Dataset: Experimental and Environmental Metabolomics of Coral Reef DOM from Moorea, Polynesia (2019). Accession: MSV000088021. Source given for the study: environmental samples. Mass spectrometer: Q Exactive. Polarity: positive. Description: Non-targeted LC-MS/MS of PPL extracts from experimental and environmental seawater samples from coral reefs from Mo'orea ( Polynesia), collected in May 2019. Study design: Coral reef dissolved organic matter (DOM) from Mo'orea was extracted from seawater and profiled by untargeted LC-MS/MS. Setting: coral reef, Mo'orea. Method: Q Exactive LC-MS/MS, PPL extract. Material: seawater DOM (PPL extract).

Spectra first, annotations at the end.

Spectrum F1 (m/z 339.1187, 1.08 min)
(95.049,6%) <C6H7O+>
(99.044,7%) <C5H7O2+>
(109.065,7%) <C7H9O+>
(110.060,6%) <C6H8NO+>
(124.076,8%) <C7H10NO+>
(135.081,5%) <C9H11O+>
(149.060,6%) <C9H9O2+ (loss of C6H10N2O5)>
(151.076,5%) <C9H11O2+ (loss of C6H8N2O5)>
(159.081,6%) <C11H11O+ (loss of C4H8N2O6)>
(161.096,5%) <C11H13O+ (loss of C4H6N2O6)>
(187.112,5%) <C13H15O+ (loss of C2H4N2O6)>
(215.107,5%) <C14H15O2+ (loss of CH4N2O5)>
(230.081,6%) <C13H12NO3+ (loss of C2H7NO4)>
(232.098,8%) <C13H14NO3+ (loss of C2H5NO4)>
(233.093,7%) <C12H13N2O3+ (loss of C3H6O4)>
(249.124,6%) <C13H17N2O3+ (loss of C2H2O4)>
(258.076,6%) <C14H12NO4+ (loss of CH7NO3)>
(260.093,5%) <C14H14NO4+ (loss of CH5NO3)>
(273.123,7%)
(275.102,18%) <C14H15N2O4+ (loss of CH2O2 + H2O)>
(275.139,11%)
(276.087,6%) <C14H14NO5+ (loss of CH5NO2)>
(277.119,8%) <C14H17N2O4+ (loss of CH2O3)>
(279.097,6%) <C13H15N2O5+ (loss of C2H4O2)>
(293.113,21%) <C14H17N2O5+ (loss of CH2O2)>
(293.149,6%)
(294.099,10%)
(295.130,6%) <C14H19N2O5+ (loss of CO2)>
(303.098,20%) <C15H15N2O5+ (loss of 2 H2O)>
(303.133,12%)
(304.083,9%)
(321.109,70%) <C15H17N2O6+ (loss of H2O)>
(321.145,16%)
(322.094,15%)
(322.137,10%)
(339.119,100%) <C15H19N2O7+ (precursor)>
Spectrum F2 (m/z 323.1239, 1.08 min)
(81.070,2%) <C6H9+>
(83.049,2%) <C5H7O+>
(95.049,3%) <C6H7O+>
(99.044,4%) <C5H7O2+>
(107.085,2%) <C8H11+>
(109.065,3%) <C7H9O+>
(121.065,3%) <C8H9O+>
(124.076,2%) <C7H10NO+ (loss of C8H9NO5)>
(125.060,3%) <C7H9O2+ (loss of C8H10N2O4)>
(133.101,2%) <C10H13+ (loss of C5H6N2O6)>
(137.060,2%) <C8H9O2+ (loss of C7H10N2O4)>
(139.076,2%) <C8H11O2+ (loss of C7H8N2O4)>
(145.101,3%) <C11H13+ (loss of C4H6N2O6)>
(161.096,2%) <C11H13O+ (loss of C4H6N2O5)>
(164.070,2%) <C9H10NO2+ (loss of C6H9NO4)>
(189.091,2%) <C12H13O2+ (loss of C3H6N2O4)>
(218.082,3%)
(219.149,3%)
(259.107,3%) <C14H15N2O3+ (loss of CH2O2 + H2O)>
(260.092,3%) <C14H14NO4+ (loss of CH5NO2)>
(261.086,2%)
(261.123,4%) <C14H17N2O3+ (loss of CH2O3)>
(261.159,3%)
(263.103,3%) <C13H15N2O4+ (loss of C2H4O2)>
(277.119,8%) <C14H17N2O4+ (loss of CH2O2)>
(278.102,3%) <C14H16NO5+ (loss of CH3NO)>
(279.135,4%) <C14H19N2O4+ (loss of CO2)>
(287.102,6%) <C15H15N2O4+ (loss of 2 H2O)>
(287.130,2%)
(288.085,2%)
(305.077,3%)
(305.114,26%) <C15H17N2O5+ (loss of H2O)>
(305.147,4%)
(306.102,6%)
(306.141,2%)
(323.125,100%) <C15H19N2O6+ (precursor)>
Spectrum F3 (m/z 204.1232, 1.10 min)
(81.070,28%) <C6H9+ (loss of C3H9NO4)>
(83.049,8%) <C5H7O+ (loss of C4H11NO3)>
(84.045,12%)
(95.086,10%) <C7H11+ (loss of C2H7NO4)>
(97.065,38%) <C6H9O+ (loss of C3H9NO3)>
(98.060,9%)
(99.044,10%) <C5H7O2+ (loss of C4H11NO2)>
(99.080,20%) <C6H11O+ (loss of C3H7NO3)>
(100.040,10%)
(101.060,8%) <C5H9O2+ (loss of C4H9NO2)>
(109.065,38%) <C7H9O+ (loss of C2H9NO3)>
(111.044,11%) <C6H7O2+ (loss of C3H11NO2)>
(112.076,9%)
(123.081,20%) <C8H11O+ (loss of CH7NO3)>
(126.055,23%)
(126.091,28%)
(127.076,28%) <C7H11O2+ (loss of C2H7NO2)>
(129.091,14%) <C7H13O2+ (loss of C2H5NO2)>
(136.076,13%)
(138.055,27%)
(140.071,12%)
(140.107,17%)
(141.091,100%) <C8H13O2+ (loss of CH5NO2)>
(142.050,8%)
(144.066,16%)
(144.102,18%)
(151.076,24%) <C9H11O2+ (loss of 2 H2O + NH3)>
(154.086,11%) <C8H12NO2+ (loss of CH6O2)>
(158.118,29%) <C8H16NO2+ (loss of CH2O2)>
(168.065,8%)
(168.102,45%) <C9H14NO2+ (loss of 2 H2O)>
(169.086,88%) <C9H13O3+ (loss of H2O + NH3)>
(186.078,9%)
(186.113,28%) <C9H16NO3+ (loss of H2O)>
(187.097,46%) <C9H15O4+ (loss of NH3)>
(204.123,52%) <C9H18NO4+ (precursor)>
Spectrum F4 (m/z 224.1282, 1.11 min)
(95.049,4%) <C6H7O+ (loss of C6H11NO2)>
(119.049,15%) <C8H7O+ (loss of C4H11NO2)>
(121.065,3%)
(123.044,41%) <C7H7O2+ (loss of C5H11NO)>
(136.076,3%)
(147.044,29%) <C9H7O2+ (loss of C3H11NO)>
(152.071,6%) <C8H10NO2+ (loss of C4H8O)>
(165.055,85%) <C9H9O3+ (loss of C3H9N)>
(178.086,6%) <C10H12NO2+ (loss of C2H6O)>
(180.066,6%) <C9H10NO3+ (loss of C3H8)>
(196.082,3%)
(206.080,11%)
(206.116,7%)
(224.128,100%) <C12H18NO3+ (precursor)>
Spectrum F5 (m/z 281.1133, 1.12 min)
(93.070,4%) <C7H9+ (loss of C6H8N2O5)>
(95.049,6%) <C6H7O+ (loss of C7H10N2O4)>
(95.085,4%) <C7H11+ (loss of C6H6N2O5)>
(99.044,11%) <C5H7O2+ (loss of C8H10N2O3)>
(107.086,3%) <C8H11+ (loss of C5H6N2O5)>
(109.065,7%) <C7H9O+ (loss of C6H8N2O4)>
(119.086,4%) <C9H11+ (loss of C4H6N2O5)>
(123.081,6%) <C8H11O+ (loss of C5H6N2O4)>
(125.060,5%) <C7H9O2+ (loss of C6H8N2O3)>
(135.080,3%) <C9H11O+ (loss of C4H6N2O4)>
(145.101,3%) <C11H13+ (loss of C2H4N2O5)>
(147.080,3%) <C10H11O+ (loss of C3H6N2O4)>
(147.117,4%) <C11H15+ (loss of C2H2N2O5)>
(153.091,3%) <C9H13O2+ (loss of C4H4N2O3)>
(159.081,4%) <C11H11O+ (loss of C2H6N2O4)>
(161.096,4%) <C11H13O+ (loss of C2H4N2O4)>
(165.091,5%) <C10H13O2+ (loss of C3H4N2O3)>
(175.112,5%) <C12H15O+ (loss of CH2N2O4)>
(203.107,5%)
(217.098,4%) <C12H13N2O2+ (loss of CH2O2 + H2O)>
(217.123,4%)
(218.081,5%) <C12H12NO3+ (loss of CH5NO2)>
(219.113,5%) <C12H15N2O2+ (loss of CH2O3)>
(221.092,5%) <C11H13N2O3+ (loss of C2H4O2)>
(221.118,4%)
(235.110,9%)
(236.093,4%) <C12H14NO4+ (loss of CH3NO)>
(237.123,5%) <C12H17N2O3+ (loss of CO2)>
(245.093,6%) <C13H13N2O3+ (loss of 2 H2O)>
(245.117,4%)
(263.103,33%) <C13H15N2O4+ (loss of H2O)>
(263.133,9%)
(263.165,3%)
(264.088,5%)
(264.126,3%)
(281.114,100%) <C13H17N2O5+ (precursor)>
Spectrum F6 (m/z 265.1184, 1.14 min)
(85.065,2%) <C5H9O+ (loss of C8H8N2O3)>
(93.070,3%) <C7H9+ (loss of C6H8N2O4)>
(95.049,3%) <C6H7O+ (loss of C7H10N2O3)>
(97.065,2%) <C6H9O+ (loss of C7H8N2O3)>
(99.044,4%) <C5H7O2+ (loss of C8H10N2O2)>
(105.070,2%) <C8H9+ (loss of C5H8N2O4)>
(107.086,3%) <C8H11+ (loss of C5H6N2O4)>
(109.065,4%) <C7H9O+ (loss of C6H8N2O3)>
(119.085,3%) <C9H11+ (loss of C4H6N2O4)>
(121.065,2%) <C8H9O+ (loss of C5H8N2O3)>
(121.101,2%) <C9H13+ (loss of C4H4N2O4)>
(123.080,3%) <C8H11O+ (loss of C5H6N2O3)>
(125.060,2%) <C7H9O2+ (loss of C6H8N2O2)>
(131.086,2%) <C10H11+ (loss of C3H6N2O4)>
(135.080,3%) <C9H11O+ (loss of C4H6N2O3)>
(137.060,2%) <C8H9O2+ (loss of C5H8N2O2)>
(145.101,3%) <C11H13+ (loss of C2H4N2O4)>
(147.081,3%) <C10H11O+ (loss of C3H6N2O3)>
(149.096,3%) <C10H13O+ (loss of C3H4N2O3)>
(159.081,2%) <C11H11O+ (loss of C2H6N2O3)>
(159.117,3%) <C12H15+ (loss of CH2N2O4)>
(161.096,2%) <C11H13O+ (loss of C2H4N2O3)>
(165.091,2%) <C10H13O2+ (loss of C3H4N2O2)>
(177.092,2%) <C11H13O2+ (loss of C2H4N2O2)>
(187.112,4%)
(189.091,2%) <C12H13O2+ (loss of CH4N2O2)>
(201.128,2%)
(205.123,4%)
(207.102,2%) <C12H15O3+ (loss of CH2N2O)>
(219.114,3%) <C12H15N2O2+ (loss of CH2O2)>
(219.138,3%)
(229.121,3%)
(247.108,18%) <C13H15N2O3+ (loss of H2O)>
(247.134,6%)
(248.090,3%)
(265.119,100%) <C13H17N2O4+ (precursor)>
Spectrum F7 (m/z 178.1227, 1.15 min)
(91.054,12%) <C7H7+ (loss of C4H9NO)>
(97.101,1%)
(101.060,2%)
(119.049,38%) <C8H7O+ (loss of C3H9N)>
(136.075,2%) <C8H10NO+ (loss of C3H6)>
(150.091,1%)
(160.076,2%)
(178.123,100%) <C11H16NO+ (precursor)>
Spectrum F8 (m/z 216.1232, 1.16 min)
(83.049,5%) <C5H7O+ (loss of C5H11NO3)>
(93.070,10%) <C7H9+ (loss of C3H9NO4)>
(95.049,26%) <C6H7O+ (loss of C4H11NO3)>
(97.065,8%) <C6H9O+ (loss of C4H9NO3)>
(98.060,5%)
(99.044,12%) <C5H7O2+ (loss of C5H11NO2)>
(100.076,4%)
(107.086,6%) <C8H11+ (loss of C2H7NO4)>
(110.060,6%)
(111.081,12%) <C7H11O+ (loss of C3H7NO3)>
(112.076,5%)
(114.092,5%)
(121.065,6%) <C8H9O+ (loss of C2H9NO3)>
(121.101,6%) <C9H13+ (loss of CH5NO4)>
(124.076,6%)
(125.060,10%) <C7H9O2+ (loss of C3H9NO2)>
(128.071,4%)
(135.081,16%) <C9H11O+ (loss of CH7NO3)>
(139.075,23%) <C8H11O2+ (loss of C2H7NO2)>
(141.055,47%) <C7H9O3+ (loss of C3H9NO)>
(142.086,10%)
(153.091,12%) <C9H13O2+ (loss of CH5NO2)>
(156.066,4%)
(156.102,6%) <C8H14NO2+ (loss of C2H4O2)>
(157.086,16%) <C8H13O3+ (loss of C2H5NO)>
(163.076,18%) <C10H11O2+ (loss of 2 H2O + NH3)>
(163.112,6%)
(170.082,6%) <C8H12NO3+ (loss of C2H6O)>
(180.102,4%)
(181.086,100%) <C10H13O3+ (loss of H2O + NH3)>
(181.121,13%)
(198.075,6%)
(198.112,17%)
(198.149,5%)
(199.096,41%) <C10H15O4+ (loss of NH3)>
(216.123,22%) <C10H18NO4+ (precursor)>
Spectrum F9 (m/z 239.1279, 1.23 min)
(83.049,8%) <C5H7O+ (loss of C8H12O3)>
(89.060,42%) <C4H9O2+ (loss of C9H10O2)>
(93.070,11%) <C7H9+ (loss of C6H10O4)>
(95.049,24%) <C6H7O+ (loss of C7H12O3)>
(95.086,8%) <C7H11+ (loss of C6H8O4)>
(97.065,8%) <C6H9O+ (loss of C7H10O3)>
(99.044,14%) <C5H7O2+ (loss of C8H12O2)>
(105.034,100%) <C7H5O+ (loss of C6H14O3)>
(105.070,12%) <C8H9+ (loss of C5H10O4)>
(107.085,10%) <C8H11+ (loss of C5H8O4)>
(109.065,14%) <C7H9O+ (loss of C6H10O3)>
(111.081,11%) <C7H11O+ (loss of C6H8O3)>
(115.039,30%) <C5H7O3+ (loss of C8H12O)>
(119.085,11%) <C9H11+ (loss of C4H8O4)>
(121.065,9%) <C8H9O+ (loss of C5H10O3)>
(123.081,11%) <C8H11O+ (loss of C5H8O3)>
(126.091,18%)
(133.086,17%) <C6H13O3+ (loss of C7H6O)>
(133.101,18%) <C10H13+ (loss of C3H6O4)>
(135.081,9%) <C9H11O+ (loss of C4H8O3)>
(136.076,10%)
(139.075,8%) <C8H11O2+ (loss of C5H8O2)>
(147.117,10%) <C11H15+ (loss of C2H4O4)>
(151.112,8%) <C10H15O+ (loss of C3H4O3)>
(157.101,10%) <C12H13+ (loss of CH6O4)>
(161.096,22%) <C11H13O+ (loss of C2H6O3)>
(163.075,97%) <C10H11O2+ (loss of C3H8O2)>
(166.086,8%)
(175.112,19%) <C12H15O+ (loss of CH2O2 + H2O)>
(179.106,16%) <C11H15O2+ (loss of C2H4O2)>
(193.099,13%)
(193.121,12%)
(203.107,22%) <C13H15O2+ (loss of 2 H2O)>
(221.093,29%)
(221.118,20%) <C13H17O3+ (loss of H2O)>
(222.076,8%)
Spectrum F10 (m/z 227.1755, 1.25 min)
(79.055,3%)
(81.070,4%) <C6H9+ (loss of C6H14N2O2)>
(83.086,6%) <C6H11+ (loss of C6H12N2O2)>
(85.065,5%) <C5H9O+ (loss of C7H14N2O)>
(93.070,5%) <C7H9+ (loss of C5H14N2O2)>
(95.049,3%)
(95.086,4%)
(97.065,3%)
(99.044,6%) <C5H7O2+ (loss of C7H16N2)>
(100.112,100%) <C6H14N+ (loss of C6H9NO2)>
(105.070,5%) <C8H9+ (loss of C4H14N2O2)>
(107.086,8%) <C8H11+ (loss of C4H12N2O2)>
(109.065,8%) <C7H9O+ (loss of C5H14N2O)>
(109.101,3%)
(111.081,4%) <C7H11O+ (loss of C5H12N2O)>
(121.065,4%) <C8H9O+ (loss of C4H14N2O)>
(121.101,6%) <C9H13+ (loss of C3H10N2O2)>
(123.081,5%) <C8H11O+ (loss of C4H12N2O)>
(131.086,3%)
(135.081,6%) <C9H11O+ (loss of C3H12N2O)>
(149.096,9%) <C10H13O+ (loss of C2H10N2O)>
(151.075,7%)
(153.091,4%)
(163.075,4%)
(163.112,5%) <C11H15O+ (loss of CH8N2O)>
(167.070,3%)
(167.106,6%) <C10H15O2+ (loss of C2H8N2)>
(168.065,4%)
(181.084,3%)
(182.081,3%)
(185.092,4%)
(191.107,7%)
(209.093,5%)
(209.117,5%)
(209.165,34%) <C12H21N2O+ (loss of H2O)>
(227.175,58%) <C12H23N2O2+ (precursor)>
Spectrum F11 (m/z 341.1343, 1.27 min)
(93.070,6%) <C7H9+>
(99.044,6%) <C5H7O2+>
(109.065,6%) <C7H9O+>
(111.044,14%) <C6H7O2+>
(124.075,8%) <C7H10NO+>
(135.080,6%) <C9H11O+>
(159.081,6%) <C11H11O+ (loss of C4H10N2O6)>
(164.070,6%) <C9H10NO2+ (loss of C6H11NO5)>
(175.075,6%) <C11H11O2+ (loss of C4H10N2O5)>
(189.091,9%) <C12H13O2+ (loss of C3H8N2O5)>
(192.102,6%) <C11H14NO2+ (loss of C4H7NO5)>
(204.102,7%) <C12H14NO2+ (loss of C3H7NO5)>
(206.081,7%) <C11H12NO3+ (loss of C4H9NO4)>
(217.086,7%) <C13H13O3+ (loss of C2H8N2O4)>
(232.098,6%)
(234.076,7%) <C12H12NO4+ (loss of C3H9NO3)>
(234.113,8%) <C13H16NO3+ (loss of C2H5NO4)>
(236.092,7%) <C12H14NO4+ (loss of C3H7NO3)>
(241.088,6%)
(260.092,8%) <C14H14NO4+ (loss of CH7NO3)>
(277.081,6%)
(277.117,16%)
(278.103,13%) <C14H16NO5+ (loss of CH5NO2)>
(279.100,8%)
(279.134,8%) <C14H19N2O4+ (loss of CH2O3)>
(281.112,10%)
(295.091,9%)
(295.127,11%)
(296.117,12%)
(305.077,8%)
(305.113,21%) <C15H17N2O5+ (loss of 2 H2O)>
(306.099,17%)
(323.086,25%)
(323.124,57%) <C15H19N2O6+ (loss of H2O)>
(324.112,25%)
(341.135,100%) <C15H21N2O7+ (precursor)>
Spectrum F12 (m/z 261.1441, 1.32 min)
(81.070,6%) <C6H9+ (loss of C5H12N2O5)>
(83.049,7%) <C5H7O+ (loss of C6H14N2O4)>
(93.070,5%) <C7H9+ (loss of C4H12N2O5)>
(95.049,6%) <C6H7O+ (loss of C5H14N2O4)>
(97.065,7%) <C6H9O+ (loss of C5H12N2O4)>
(99.044,16%) <C5H7O2+ (loss of C6H14N2O3)>
(105.070,8%) <C8H9+ (loss of C3H12N2O5)>
(107.085,6%) <C8H11+ (loss of C3H10N2O5)>
(111.081,6%) <C7H11O+ (loss of C4H10N2O4)>
(119.086,8%) <C9H11+ (loss of C2H10N2O5)>
(121.101,11%) <C9H13+ (loss of C2H8N2O5)>
(123.081,6%) <C8H11O+ (loss of C3H10N2O4)>
(125.060,6%) <C7H9O2+ (loss of C4H12N2O3)>
(125.071,42%) <C6H9N2O+ (loss of C5H12O4)>
(135.081,6%) <C9H11O+ (loss of C2H10N2O4)>
(139.087,45%) <C7H11N2O+ (loss of C4H10O4)>
(140.071,12%) <C7H10NO2+ (loss of C4H11NO3)>
(149.071,6%) <C8H9N2O+ (loss of C3H12O4)>
(157.100,6%)
(159.081,5%)
(161.133,7%)
(163.087,13%) <C9H11N2O+ (loss of C2H10O4)>
(165.091,6%) <C10H13O2+ (loss of CH8N2O3)>
(167.082,17%) <C8H11N2O2+ (loss of C3H10O3)>
(171.113,12%) <C8H15N2O2+ (loss of C3H6O3)>
(172.043,18%)
(173.096,6%)
(181.098,17%) <C9H13N2O2+ (loss of C2H8O3)>
(184.105,8%)
(201.123,47%) <C9H17N2O3+ (loss of C2H4O2)>
(215.108,8%)
(219.134,100%) <C9H19N2O4+ (loss of C2H2O)>
(243.078,6%)
(243.102,7%)
(243.135,34%) <C11H19N2O4+ (loss of H2O)>
(261.147,45%) <C11H21N2O5+ (precursor)>
Spectrum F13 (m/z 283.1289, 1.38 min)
(93.070,7%) <C7H9+ (loss of C6H10N2O5)>
(95.049,14%) <C6H7O+ (loss of C7H12N2O4)>
(95.086,7%) <C7H11+ (loss of C6H8N2O5)>
(99.044,100%) <C5H7O2+ (loss of C8H12N2O3)>
(105.070,7%) <C8H9+ (loss of C5H10N2O5)>
(107.086,8%) <C8H11+ (loss of C5H8N2O5)>
(109.065,12%) <C7H9O+ (loss of C6H10N2O4)>
(111.081,6%) <C7H11O+ (loss of C6H8N2O4)>
(119.086,6%) <C9H11+ (loss of C4H8N2O5)>
(121.101,7%) <C9H13+ (loss of C4H6N2O5)>
(123.080,8%) <C8H11O+ (loss of C5H8N2O4)>
(125.096,6%) <C8H13O+ (loss of C5H6N2O4)>
(131.086,7%) <C10H11+ (loss of C3H8N2O5)>
(135.081,6%) <C9H11O+ (loss of C4H8N2O4)>
(145.101,7%) <C11H13+ (loss of C2H6N2O5)>
(147.080,6%) <C10H11O+ (loss of C3H8N2O4)>
(149.097,8%) <C10H13O+ (loss of C3H6N2O4)>
(153.091,6%) <C9H13O2+ (loss of C4H6N2O3)>
(163.112,6%) <C11H15O+ (loss of C2H4N2O4)>
(165.091,8%) <C10H13O2+ (loss of C3H6N2O3)>
(167.107,7%) <C10H15O2+ (loss of C3H4N2O3)>
(177.091,6%) <C11H13O2+ (loss of C2H6N2O3)>
(183.102,9%) <C10H15O3+ (loss of C3H4N2O2)>
(187.112,7%)
(205.123,14%)
(207.102,7%) <C12H15O3+ (loss of CH4N2O2)>
(220.098,6%)
(223.133,12%)
(229.123,7%)
(237.124,6%) <C12H17N2O3+ (loss of CH2O2)>
(247.108,8%) <C13H15N2O3+ (loss of 2 H2O)>
(247.133,18%)
(265.118,25%) <C13H17N2O4+ (loss of H2O)>
(265.144,26%)
(266.103,9%) <C13H16NO5+ (loss of NH3)>
(283.130,82%) <C13H19N2O5+ (precursor)>
Spectrum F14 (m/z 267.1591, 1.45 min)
(85.065,23%) <C5H9O+ (loss of C10H14O3)>
(95.049,39%) <C6H7O+ (loss of C9H16O3)>
(95.086,26%) <C7H11+ (loss of C8H12O4)>
(97.065,26%) <C6H9O+ (loss of C9H14O3)>
(99.044,100%) <C5H7O2+ (loss of C10H16O2)>
(105.070,24%) <C8H9+ (loss of C7H14O4)>
(107.086,43%) <C8H11+ (loss of C7H12O4)>
(109.065,55%) <C7H9O+ (loss of C8H14O3)>
(119.086,33%) <C9H11+ (loss of C6H12O4)>
(121.065,28%) <C8H9O+ (loss of C7H14O3)>
(121.101,31%) <C9H13+ (loss of C6H10O4)>
(123.081,42%) <C8H11O+ (loss of C7H12O3)>
(125.060,39%) <C7H9O2+ (loss of C8H14O2)>
(131.086,34%) <C10H11+ (loss of C5H12O4)>
(133.101,35%) <C10H13+ (loss of C5H10O4)>
(135.081,26%) <C9H11O+ (loss of C6H12O3)>
(145.101,34%) <C11H13+ (loss of C4H10O4)>
(147.117,24%) <C11H15+ (loss of C4H8O4)>
(149.096,52%) <C10H13O+ (loss of C5H10O3)>
(161.097,36%) <C11H13O+ (loss of C4H10O3)>
(167.107,25%) <C10H15O2+ (loss of C5H8O2)>
(171.118,24%) <C13H15+ (loss of C2H8O4)>
(173.097,31%) <C12H13O+ (loss of C3H10O3)>
(179.107,23%) <C11H15O2+ (loss of C4H8O2)>
(189.092,23%) <C12H13O2+ (loss of C3H10O2)>
(189.127,53%) <C13H17O+ (loss of C2H6O3)>
(191.107,59%) <C12H15O2+ (loss of C3H8O2)>
(209.118,56%) <C12H17O3+ (loss of C3H6O)>
(213.128,23%) <C15H17O+ (loss of 3 H2O)>
(213.165,25%)
(231.137,63%) <C15H19O2+ (loss of 2 H2O)>
(249.089,35%)
(249.124,92%)
(249.150,80%)
(249.185,29%)
(250.107,41%)
Spectrum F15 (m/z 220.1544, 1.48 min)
(79.054,10%) <C6H7+ (loss of C4H15NO4)>
(81.070,3%)
(90.055,17%) <C3H8NO2+ (loss of C7H14O2)>
(95.049,3%)
(96.081,14%) <C6H10N+ (loss of C4H12O4)>
(97.065,6%) <C6H9O+ (loss of C4H13NO3)>
(98.096,3%)
(99.044,4%)
(110.060,4%)
(114.091,100%) <C6H12NO+ (loss of C4H10O3)>
(115.075,7%) <C6H11O2+ (loss of C4H11NO2)>
(116.034,4%)
(116.107,4%) <C6H14NO+ (loss of C4H8O3)>
(125.060,9%) <C7H9O2+ (loss of C3H13NO2)>
(143.070,6%) <C7H11O3+ (loss of C3H11NO)>
(153.054,3%)
(167.070,5%)
(171.065,4%)
(184.097,5%)
(185.081,11%)
(202.086,3%)
(202.106,6%)
(202.123,4%)
(220.153,52%) <C10H22NO4+ (precursor)>
Spectrum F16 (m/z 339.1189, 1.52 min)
(95.049,11%) <C6H7O+>
(109.065,9%) <C7H9O+>
(119.085,8%) <C9H11+>
(121.065,9%) <C8H9O+>
(125.060,8%) <C7H9O2+>
(138.055,7%) <C7H8NO2+>
(139.075,7%) <C8H11O2+>
(157.101,8%) <C12H13+ (loss of C3H6N2O7)>
(159.080,8%) <C11H11O+ (loss of C4H8N2O6)>
(161.097,8%) <C11H13O+ (loss of C4H6N2O6)>
(163.075,7%) <C10H11O2+ (loss of C5H8N2O5)>
(175.076,7%) <C11H11O2+ (loss of C4H8N2O5)>
(188.108,9%) <C12H14NO+ (loss of C3H5NO6)>
(201.091,7%) <C13H13O2+ (loss of C2H6N2O5)>
(215.105,9%)
(232.098,13%) <C13H14NO3+ (loss of C2H5NO4)>
(249.122,7%)
(250.107,8%) <C13H16NO4+ (loss of C2H3NO3)>
(275.104,28%)
(275.132,7%)
(276.088,10%)
(277.118,15%) <C14H17N2O4+ (loss of CH2O3)>
(278.103,10%) <C14H16NO5+ (loss of CH3NO2)>
(279.098,12%) <C13H15N2O5+ (loss of C2H4O2)>
(293.081,7%)
(293.113,29%) <C14H17N2O5+ (loss of CH2O2)>
(293.147,8%)
(294.099,13%)
(303.095,18%)
(303.129,8%)
(304.081,7%) <C15H14NO6+ (loss of H2O + NH3)>
(321.109,95%) <C15H17N2O6+ (loss of H2O)>
(321.145,32%)
(322.094,17%)
(322.132,22%)
(339.118,100%) <C15H19N2O7+ (precursor)>
Spectrum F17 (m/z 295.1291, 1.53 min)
(81.070,5%) <C6H9+>
(93.070,4%) <C7H9+>
(95.049,4%) <C6H7O+>
(97.065,4%) <C6H9O+ (loss of C8H10N2O4)>
(99.044,4%) <C5H7O2+ (loss of C9H12N2O3)>
(107.086,6%) <C8H11+ (loss of C6H8N2O5)>
(109.065,8%) <C7H9O+ (loss of C7H10N2O4)>
(119.086,4%) <C9H11+ (loss of C5H8N2O5)>
(121.101,4%) <C9H13+ (loss of C5H6N2O5)>
(123.080,7%) <C8H11O+ (loss of C6H8N2O4)>
(124.076,5%) <C7H10NO+ (loss of C7H9NO4)>
(131.086,5%) <C10H11+ (loss of C4H8N2O5)>
(135.081,4%) <C9H11O+ (loss of C5H8N2O4)>
(135.117,4%) <C10H15+ (loss of C4H4N2O5)>
(149.096,6%) <C10H13O+ (loss of C4H6N2O4)>
(157.102,4%) <C12H13+ (loss of C2H6N2O5)>
(159.117,4%) <C12H15+ (loss of C2H4N2O5)>
(161.096,5%) <C11H13O+ (loss of C3H6N2O4)>
(167.107,4%) <C10H15O2+ (loss of C4H4N2O3)>
(175.075,4%) <C11H11O2+ (loss of C3H8N2O3)>
(175.112,6%) <C12H15O+ (loss of C2H4N2O4)>
(189.091,5%) <C12H13O2+ (loss of C2H6N2O3)>
(189.128,4%) <C13H17O+ (loss of CH2N2O4)>
(203.106,4%) <C13H15O2+ (loss of CH4N2O3)>
(217.123,4%)
(232.097,6%) <C13H14NO3+ (loss of CH5NO2)>
(233.129,7%) <C13H17N2O2+ (loss of CH2O3)>
(249.126,8%)
(259.107,5%)
(259.134,5%)
(277.083,6%)
(277.118,36%) <C14H17N2O4+ (loss of H2O)>
(277.148,5%)
(277.182,5%)
(278.103,9%) <C14H16NO5+ (loss of NH3)>
(295.130,100%) <C14H19N2O5+ (precursor)>
Spectrum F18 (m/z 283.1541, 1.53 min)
(79.055,4%)
(93.070,4%) <C7H9+ (loss of C8H14O5)>
(95.049,13%) <C6H7O+ (loss of C9H16O4)>
(95.086,4%)
(99.044,100%) <C5H7O2+ (loss of C10H16O3)>
(105.001,6%)
(107.086,7%) <C8H11+ (loss of C7H12O5)>
(109.065,7%) <C7H9O+ (loss of C8H14O4)>
(121.101,4%) <C9H13+ (loss of C6H10O5)>
(123.080,5%) <C8H11O+ (loss of C7H12O4)>
(125.060,6%) <C7H9O2+ (loss of C8H14O3)>
(135.081,5%) <C9H11O+ (loss of C6H12O4)>
(145.101,4%) <C11H13+ (loss of C4H10O5)>
(147.081,4%)
(149.096,5%) <C10H13O+ (loss of C5H10O4)>
(153.091,4%) <C9H13O2+ (loss of C6H10O3)>
(161.081,5%) <C7H13O4+ (loss of C8H10O)>
(161.096,4%)
(163.075,4%)
(163.112,4%)
(165.091,4%) <C10H13O2+ (loss of C5H10O3)>
(167.107,5%) <C10H15O2+ (loss of C5H8O3)>
(177.091,4%)
(183.102,4%)
(187.113,5%) <C13H15O+ (loss of C2H8O4)>
(205.122,8%) <C13H17O2+ (loss of C2H6O3)>
(220.096,5%)
(223.133,7%) <C13H19O3+ (loss of C2H4O2)>
(229.123,4%) <C15H17O2+ (loss of 3 H2O)>
(237.124,4%)
(238.109,4%)
(247.108,5%)
(247.133,12%) <C15H19O3+ (loss of 2 H2O)>
(265.118,14%)
(265.144,17%) <C15H21O4+ (loss of H2O)>
(266.104,5%)

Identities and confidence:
F1 (339.1187): The ion is C15H19N2O7+. Estimated probability 0.99.
F2 (323.1239): The ion is C15H19N2O6+.
F3 (204.1232): The ion is C9H18NO4+. Estimated probability 1.00.
F4 (224.1282): The ion is C12H18NO3+.
F5 (281.1133): The ion is C13H17N2O5+.
F6 (265.1184): The ion is C13H17N2O4+.
F7 (178.1227): The ion is C11H16NO+. Estimated probability 1.00.
F8 (216.1232): The ion is C10H18NO4+.
F9 (239.1279): Likely formula C13H18O4 ([M+H]+, ion C13H19O4+). Estimated probability 0.94.
F10 (227.1755): Tentative composition C12H23N2O2+. Estimated probability 0.81.
F11 (341.1343): The ion is C15H21N2O7+.
F12 (261.1441): The ion is C11H21N2O5+. Estimated probability 0.98.
F13 (283.1289): Tentative composition C13H19N2O5+. Estimated probability 0.82.
F14 (267.1591): The ion is C15H23O4+. Estimated probability 0.99.
Possible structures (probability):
- CC1=COC2OC3(C)CCC4C(C)CCC1C24OO3 as [M+H]+: 0.14
- Dihydroartemisinin, CC1CCC2C(C)C(O)OC3OC4(C)CCC1C32OO4 as [M+H-H2O]+: 0.08
- something else: 0.78
F15 (220.1544): Likely formula C10H21NO4 ([M+H]+, ion C10H22NO4+).
Possible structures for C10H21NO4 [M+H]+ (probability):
- NCCCCCC(=O)OCCOCCO (in silico): 0.16
- something else: 0.84
F16 (339.1189): The ion is C15H19N2O7+. Estimated probability 0.95.
F17 (295.1291): The ion is C14H19N2O5+. Estimated probability 1.00.
F18 (283.1541): Likely formula C15H22O5 ([M+H]+, ion C15H23O5+). Estimated probability 0.73.
Possible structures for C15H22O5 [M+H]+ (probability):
- artemisinin, CC1CCC2C(C)C(=O)OC3OC4(C)CCC1C32OO4: 0.14
- CCC1C(=O)OC2OC3(C)CCC4CCCC1C42OO3: 0.07
- CC1COC2OC3(C)CCC4C(C)C(=O)CC1C24OO3: 0.06
- CC1CCC2CC(=O)OC3(C)OC4(C)CCC1C23OO4: 0.06
- CC12CC3OC4CCC(=O)OC4CC3OC1CCCO2: 0.05
- something else: 0.62
